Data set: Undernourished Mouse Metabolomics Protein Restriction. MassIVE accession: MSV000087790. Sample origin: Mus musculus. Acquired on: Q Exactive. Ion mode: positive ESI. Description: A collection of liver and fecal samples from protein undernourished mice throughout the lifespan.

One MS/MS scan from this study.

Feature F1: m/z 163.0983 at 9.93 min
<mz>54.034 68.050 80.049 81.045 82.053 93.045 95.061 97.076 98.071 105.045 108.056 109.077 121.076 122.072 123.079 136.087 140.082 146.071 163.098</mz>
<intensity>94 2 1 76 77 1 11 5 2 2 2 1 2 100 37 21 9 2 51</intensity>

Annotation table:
F1 (163.0983): Ion formula C8H11N4+; adduct and structure open.
Peak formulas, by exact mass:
  m/z 54.034 C3H4N+
  m/z 81.045 C4H5N2+ loss of C4H6N2
  m/z 95.061 C5H7N2+ loss of C3H4N2
  m/z 97.076 C5H9N2+ loss of C3H2N2
  m/z 122.072 C6H8N3+ loss of C2H3N
  m/z 123.079 C6H9N3+•
  m/z 136.087 C7H10N3+ loss of HCN
  m/z 163.098 C8H11N4+ (precursor)
